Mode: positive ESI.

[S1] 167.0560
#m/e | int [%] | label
75.0258 | 2 | 
84.9600 | 2 | 
115.0044 | 3 | 
120.0820 | 3 | 
133.0135 | 44 | C5H9S2+ loss of CH6O
134.0144 | 5 | 
135.0096 | 1 | 
149.0455 | 100 | C6H13S2+ loss of H2O
150.0458 | 10 | 
151.0245 | 37 | C5H11OS2+ loss of CH4
152.0244 | 5 | 
153.0215 | 1 | 
167.0558 | 60 | C6H15OS2+ (precursor)
Best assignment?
The ion is C6H15OS2+. This ion alone may not settle the call. Estimated probability 0.93. Retention 164 s.

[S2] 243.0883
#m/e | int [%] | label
86.0976 | 2 | 
91.0113 | 1 | 
102.0930 | 1 | 
103.0573 | 2 | 
111.0792 | 1 | 
116.0441 | 1 | 
118.0644 | 4 | C8H8N+ loss of C4H3N3O2
120.0820 | 1 | 
130.0655 | 8 | C9H8N+ loss of C3H3N3O2
145.0759 | 8 | C9H9N2+ loss of C3H2N2O2
153.0691 | 1 | 
157.0754 | 2 | C10H9N2+ loss of C2H2N2O2
167.0713 | 1 | 
170.0716 | 10 | C10H8N3+ loss of C2H3NO2
172.0876 | 30 | C10H10N3+ loss of C2HNO2
173.0897 | 5 | 
187.1041 | 1 | 
188.1555 | 1 | 
190.1076 | 2 | 
198.0661 | 31 | C11H8N3O+ loss of CH3NO
199.0720 | 4 | 
200.0818 | 5 | C11H10N3O+ loss of HNCO
210.0727 | 1 | 
216.0776 | 8 | C11H10N3O2+ loss of HCN
217.0823 | 2 | 
226.0518 | 1 | 
233.0503 | 2 | 
243.0886 | 100 | C12H11N4O2+ (precursor)
What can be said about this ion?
Level 3: C12H10N4O2 | [M+H]+ | lumichrome or isomer | Cc1cc2nc3nc(O)nc(O)c3nc2cc1C. Class: Organoheterocyclic compounds > Pteridines and derivatives. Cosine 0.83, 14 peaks. Retention 167 s.

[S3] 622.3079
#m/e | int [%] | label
84.0804 | 10 | C5H10N+
86.0967 | 61 | C5H12N+
120.0805 | 84 | C8H10N+
129.1030 | 10 | C6H13N2O+
132.1021 | 11 | C6H14NO2+
136.0750 | 11 | 
156.1000 | 9 | 
159.0925 | 17 | C10H11N2+
170.0636 | 11 | 
183.1125 | 14 | C9H15N2O2+
201.1237 | 95 | C9H17N2O3+
202.1239 | 9 | C13H16NO+
213.1228 | 9 | C10H17N2O3+
217.1328 | 9 | 
228.1405 | 12 | 
229.1210 | 50 | C13H15N3O+•
235.1069 | 10 | 
245.1292 | 14 | C14H17N2O2+
263.1445 | 13 | C19H19O+
344.1465 | 100 | C14H22N3O7+
345.1565 | 13 | 
360.1942 | 12 | 
374.1722 | 9 | C19H24N3O5+
429.2378 | 29 | 
430.2432 | 9 | 
447.2353 | 10 | C20H35N2O9+ loss of C9H9N3O
457.2317 | 36 | 
620.3583 | 10 | 
What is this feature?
Likely formula C29H43N5O10 ([M+H]+, ion C29H44N5O10+). Estimated probability 0.95. Retention 171 s.

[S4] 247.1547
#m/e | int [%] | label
81.0327 | 2 | 
83.0488 | 9 | C5H7O+ loss of C7H16O4
83.0856 | 76 | C6H11+ loss of C6H12O5
84.0419 | 3 | 
84.0883 | 8 | 
101.0599 | 53 | C5H9O2+ loss of C7H14O3
101.0967 | 15 | C6H13O+ loss of C6H10O4
111.0442 | 50 | C6H7O2+ loss of C6H16O3
119.1062 | 9 | C6H15O2+ loss of C6H8O3
121.0261 | 2 | 
128.0788 | 2 | 
129.0276 | 3 | 
129.0548 | 100 | C6H9O3+ loss of C6H14O2
130.0592 | 11 | 
141.0903 | 10 | C8H13O2+ loss of C4H10O3
147.0652 | 23 | C6H11O4+ loss of C6H12O
157.0682 | 2 | 
187.1293 | 2 | 
199.0966 | 2 | 
200.1000 | 4 | 
205.0920 | 2 | 
206.9790 | 2 | 
211.1333 | 39 | C12H19O3+ loss of 2 H2O
212.1415 | 5 | 
228.0991 | 2 | 
229.1410 | 20 | 
230.1561 | 2 | 
231.1516 | 2 | 
Which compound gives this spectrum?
Likely formula C12H22O5 ([M+H]+, ion C12H23O5+). Estimated probability 0.97. Retention 172 s.
Structure candidates for C12H22O5 [M+H]+, most likely first: 6-(6-hydroxyhexoxy)-6-oxohexanoic acid, O=C(O)CCCCC(=O)OCCCCCCO (in silico) (6%); 6-(3-hydroxyhexoxy)-6-oxohexanoic acid, CCCC(O)CCOC(=O)CCCCC(=O)O (6%); 6-(4-hydroxyhexoxy)-6-oxohexanoic acid, CCC(O)CCCOC(=O)CCCCC(=O)O (4%); 6-(2-hydroxyhexoxy)-6-oxohexanoic acid, CCCCC(O)COC(=O)CCCCC(=O)O (4%); none of these (80%)

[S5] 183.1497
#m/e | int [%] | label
85.0651 | 9 | C5H9O+ loss of C5H10N2
96.9970 | 1 | 
97.9683 | 2 | 
142.9642 | 1 | 
150.0667 | 1 | 
156.1391 | 100 | C9H18NO+ loss of HCN
157.1414 | 10 | 
158.0808 | 1 | 
159.9687 | 1 | 
161.1068 | 1 | 
177.9834 | 1 | 
183.1504 | 24 | C10H19N2O+ (precursor)
What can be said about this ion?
Likely formula C10H18N2O ([M+H]+, ion C10H19N2O+). Estimated probability 0.96. Retention 176 s.

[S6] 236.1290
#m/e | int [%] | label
103.0549 | 2 | C8H7+ loss of C5H11NO3
120.0811 | 100 | C8H10N+ phenylalanine immonium
121.0847 | 8 | 
131.0489 | 2 | C9H7O+ loss of C4H11NO2
166.0867 | 88 | C9H12NO2+ loss of C4H6O
167.0902 | 11 | 
190.1228 | 6 | C12H16NO+ loss of CH2O2
236.1298 | 2 | C13H18NO3+ (precursor)
Best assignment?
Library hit: Phe-C4:0; C13H17NO3; [M+H]+; CCCC(=O)NC(Cc1ccccc1)C(=O)O. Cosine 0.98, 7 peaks. Retention 177 s.

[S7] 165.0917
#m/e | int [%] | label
84.9587 | 33 | 
91.0554 | 59 | C7H7+ loss of C3H6O2
98.9768 | 7 | 
98.9946 | 9 | 
102.0227 | 9 | 
102.9718 | 11 | 
103.0592 | 8 | 
104.0014 | 8 | 
105.0648 | 11 | 
119.0856 | 100 | C9H11+ loss of CH2O2
120.0881 | 30 | 
121.0176 | 9 | 
122.0984 | 23 | 
124.0837 | 16 | 
125.9856 | 7 | 
129.0692 | 11 | C10H9+ loss of 2 H2O
130.0722 | 13 | 
133.0139 | 18 | 
134.9420 | 7 | 
137.1042 | 10 | 
139.0829 | 9 | 
144.0875 | 8 | 
146.0585 | 10 | 
147.0815 | 18 | C10H11O+ loss of H2O
148.0245 | 12 | 
148.0591 | 8 | 
151.0255 | 9 | 
165.0899 | 24 | C10H13O2+ (precursor)
What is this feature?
The ion is C10H13O2+. Estimated probability 0.97. Retention 180 s.

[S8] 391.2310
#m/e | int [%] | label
120.0809 | 4 | 
122.0207 | 3 | 
123.0426 | 5 | 
139.0074 | 6 | 
145.0743 | 5 | 
161.1225 | 3 | 
177.0896 | 98 | 
178.0944 | 6 | 
193.1993 | 4 | 
201.0881 | 4 | 
207.0311 | 13 | 
207.0999 | 100 | C8H11N6O+ loss of C7H20O5
208.0356 | 3 | 
208.0981 | 7 | C11H14NO3+ loss of C4H17N5O3
209.0306 | 5 | 
209.0935 | 3 | 
223.0653 | 9 | 
224.0638 | 6 | 
225.0419 | 11 | 
227.0242 | 6 | 
283.0520 | 6 | 
283.1533 | 72 | C13H21N3O4+•
284.1539 | 14 | 
299.0547 | 3 | 
315.0862 | 4 | 
331.0391 | 4 | 
359.2029 | 8 | C14H27N6O5+ loss of CH4O
389.3018 | 5 | 
Annotation?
Tentative: Hexa(methoxymethyl)melamine (C15H30N6O6, [M+H]+), COCN(COC)c1nc(N(COC)COC)nc(N(COC)COC)n1, or a close isomer. Belongs to Organic nitrogen compounds / Organonitrogen compounds. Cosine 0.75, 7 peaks. Retention 192 s.

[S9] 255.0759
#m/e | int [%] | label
127.0542 | 5 | C10H7+ loss of C4H4N2O3
128.0561 | 3 | 
129.0727 | 2 | 
140.0506 | 3 | 
146.0622 | 3 | 
153.0572 | 3 | 
154.0656 | 44 | C11H8N+ loss of C3H3NO3
155.0670 | 5 | 
164.0520 | 3 | 
169.0547 | 2 | 
177.1290 | 3 | 
179.0594 | 4 | 
180.0657 | 3 | 
181.0764 | 100 | C12H9N2+ loss of C2H2O3
182.0591 | 3 | 
182.0812 | 7 | 
191.0628 | 2 | 
209.0279 | 2 | 
209.0717 | 63 | C13H9N2O+ loss of CH2O2
210.0716 | 10 | 
211.0922 | 2 | 
223.0518 | 2 | 
227.0828 | 62 | C13H11N2O2+ loss of CO
228.0822 | 10 | 
237.0663 | 35 | C14H9N2O2+ loss of H2O
238.0695 | 7 | 
251.0815 | 2 | 
255.0778 | 77 | C14H11N2O3+ (precursor)
What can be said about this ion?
Likely formula C14H10N2O3 ([M+H]+, ion C14H11N2O3+). Estimated probability 0.96. Retention 194 s.
Structure candidates for C14H10N2O3 [M+H]+, most likely first: 9H-Pyrido(3,4-b)indole-3-carboxylic acid, 1-acetyl-, CC(=O)c1nc(C(=O)O)cc2c1[nH]c1ccccc12 (15%); O=C(O)c1cc2c([nH]c3ccccc32)c(C=CO)n1 (in silico) (10%); none of these (75%)

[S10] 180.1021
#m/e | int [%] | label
84.0444 | 3 | 
84.0822 | 5 | 
93.0569 | 10 | 
103.0559 | 3 | 
117.0713 | 3 | 
117.1474 | 5 | 
120.0811 | 100 | C8H10N+ loss of C2H4O2
121.0834 | 11 | 
123.0522 | 5 | 
123.0792 | 2 | 
123.9751 | 3 | 
134.0969 | 3 | 
135.1150 | 2 | 
140.0415 | 4 | 
141.0400 | 4 | 
147.0466 | 5 | 
148.0754 | 4 | 
151.1284 | 4 | 
153.1380 | 8 | 
159.0119 | 4 | 
159.0388 | 4 | 
162.0935 | 7 | 
164.1062 | 2 | 
166.0452 | 3 | 
167.0594 | 3 | 
168.9243 | 2 | 
171.0330 | 2 | 
180.1033 | 43 | C10H14NO2+ (precursor)
Best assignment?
Likely formula C10H13NO2 ([M+H]+, ion C10H14NO2+). Estimated probability 0.95. Retention 197 s.

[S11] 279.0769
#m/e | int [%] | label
81.0731 | 2 | 
84.0810 | 2 | 
93.0677 | 2 | 
117.0164 | 3 | 
128.0460 | 3 | 
130.0286 | 2 | 
141.0935 | 2 | 
151.0567 | 7 | 
172.9447 | 3 | 
177.0584 | 11 | C13H7N+•
178.0651 | 8 | C13H8N+ loss of C3H3NO3
179.0763 | 3 | 
190.9974 | 2 | 
203.0608 | 4 | 
204.0622 | 4 | 
205.0355 | 3 | 
205.0769 | 100 | C14H9N2+ loss of C2H2O3
206.0793 | 18 | 
233.0713 | 53 | C15H9N2O+ loss of CH2O2
234.0778 | 7 | 
235.0732 | 5 | 
237.1404 | 3 | 
239.0624 | 3 | 
251.0809 | 14 | C15H11N2O2+ loss of CO
252.0884 | 4 | 
261.0675 | 32 | C16H9N2O2+ loss of H2O
262.0719 | 4 | 
279.0769 | 85 | C16H11N2O3+ (precursor)
Best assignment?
Likely formula C16H10N2O3 ([M+H]+, ion C16H11N2O3+). Estimated probability 0.95. Retention 200 s.
Structure candidates for C16H10N2O3 [M+H]+, most likely first: 1-(furan-3-yl)-9H-pyrido[3,4-b]indole-3-carboxylic acid, O=C(O)c1cc2c([nH]c3ccccc32)c(-c2ccoc2)n1 (34%); Dehydroxymethylflazine, O=C(O)c1cc2c([nH]c3ccccc32)c(-c2ccco2)n1 (8%); 11-oxo-5,10-dihydroindolo[3,2-b]quinoline-9-carboxylic acid, O=C(O)c1cccc2c1[nH]c1c(=O)c3ccccc3[nH]c12 (5%); O=C(O)c1ccnc2cc(-c3cc4ccccc4o3)[nH]c12 (4%); none of these (49%)

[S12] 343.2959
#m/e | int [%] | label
86.0605 | 5 | C4H8NO+
91.0546 | 3 | 
95.0869 | 4 | 
98.0610 | 9 | C5H8NO+
99.0453 | 2 | 
108.0909 | 2 | 
113.0555 | 4 | 
119.0850 | 4 | C9H11+
120.0881 | 3 | 
123.0797 | 3 | 
131.0884 | 4 | 
133.1050 | 2 | 
140.1172 | 2 | 
145.1023 | 2 | 
152.0720 | 2 | 
155.0703 | 2 | 
183.1725 | 2 | 
190.9700 | 2 | 
194.9834 | 2 | 
215.0879 | 2 | 
240.2322 | 100 | C15H30NO+ loss of C4H9NO2
241.2364 | 13 | 
258.1864 | 16 | 
267.9922 | 2 | 
279.0201 | 2 | 
286.0111 | 3 | 
306.0291 | 2 | 
341.1465 | 2 | 
Which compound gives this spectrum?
The ion is C19H39N2O3+. Estimated probability 0.94. Retention 216 s.

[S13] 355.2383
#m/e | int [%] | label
86.0597 | 18 | C4H8NO+
86.8801 | 10 | 
96.0785 | 14 | 
98.0600 | 70 | C5H8NO+
98.0953 | 18 | 
112.0753 | 20 | C6H10NO+
124.0756 | 77 | C7H10NO+
125.0794 | 8 | 
128.0638 | 11 | 
129.0698 | 21 | C10H9+
130.9824 | 11 | 
131.0858 | 9 | C10H11+
138.0537 | 12 | 
141.0690 | 9 | 
143.0839 | 18 | 
156.0974 | 11 | 
157.1027 | 8 | 
159.1179 | 95 | C12H15+ loss of C10H16N2O2
160.1295 | 13 | 
185.1335 | 100 | C14H17+ loss of C8H14N2O2
186.1381 | 17 | 
209.1306 | 39 | 
230.1550 | 17 | C15H20NO+ loss of C7H11NO
270.1791 | 16 | 
315.0409 | 21 | 
353.1531 | 9 | 
353.1808 | 9 | 
355.2369 | 50 | C22H31N2O2+ (precursor)
Annotation?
The ion is C22H31N2O2+. Estimated probability 0.94. Retention 219 s.

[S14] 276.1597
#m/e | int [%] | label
80.9496 | 3 | 
91.0553 | 3 | C7H7+ loss of C9H15NO3
111.0164 | 3 | 
115.0775 | 3 | 
119.0485 | 3 | C8H7O+ loss of C8H15NO2
123.0443 | 3 | C7H7O2+ loss of C9H15NO
131.0495 | 3 | C9H7O+ loss of C7H15NO2
159.9358 | 3 | 
169.0916 | 3 | 
172.0776 | 10 | 
186.0296 | 3 | 
186.0909 | 8 | C12H12NO+ loss of C4H10O2
187.1021 | 5 | 
189.0921 | 3 | C12H13O2+ loss of C4H9NO
189.1095 | 3 | 
190.8671 | 3 | 
202.1228 | 14 | C13H16NO+ loss of C3H6O2
213.1636 | 4 | 
216.0669 | 3 | 
220.0934 | 8 | 
225.0453 | 3 | 
246.0864 | 3 | 
246.1121 | 8 | C14H16NO3+ loss of C2H6
249.1003 | 3 | 
260.1277 | 36 | C15H18NO3+ loss of CH4
261.1360 | 17 | C15H19NO3+•
264.1071 | 3 | 
276.1597 | 100 | C16H22NO3+ (precursor)
Best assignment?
The ion is C16H22NO3+. Estimated probability 0.97. Retention 280 s.

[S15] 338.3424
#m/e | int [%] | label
81.0696 | 10 | C6H9+
83.0861 | 15 | C6H11+
85.1015 | 5 | C6H13+
95.0859 | 16 | C7H11+
97.0651 | 5 | C6H9O+
97.1008 | 17 | C7H13+
100.0748 | 6 | 
107.0849 | 5 | C8H11+
109.1012 | 9 | C8H13+
111.0811 | 4 | C7H11O+
111.1167 | 8 | C8H15+
114.0916 | 8 | C6H12NO+
121.1015 | 7 | C9H13+
125.0971 | 6 | C8H13O+
125.1329 | 8 | C9H17+
128.1065 | 11 | C7H14NO+
135.1173 | 7 | C10H15+
139.1111 | 4 | C9H15O+ loss of C13H29N
142.1218 | 6 | 
149.1336 | 7 | C11H17+ loss of C11H27NO
156.1372 | 5 | 
170.1564 | 5 | 
184.1690 | 6 | C11H22NO+ loss of C11H22
303.3071 | 19 | C22H39+ loss of H2O + NH3
304.3064 | 5 | 
321.3169 | 30 | C22H41O+ loss of NH3
322.3176 | 8 | 
338.3429 | 100 | C22H44NO+ (precursor)
Annotation?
Likely formula C22H43NO ([M+H]+, ion C22H44NO+). Class: Fatty Acyls. Estimated probability 0.97. Retention 477 s.

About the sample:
Source: Eggerthella lenta
Acquired on: maXis
Preparation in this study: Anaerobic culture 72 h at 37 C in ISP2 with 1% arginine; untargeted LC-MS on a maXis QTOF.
Method: maXis
Strain: DSM11863
Medium: ISP2 with 1% arginine
Setting: anaerobic, 37 C
Time: 72 h
Title: UCSF E lenta cultures of 30 isolates
Accession: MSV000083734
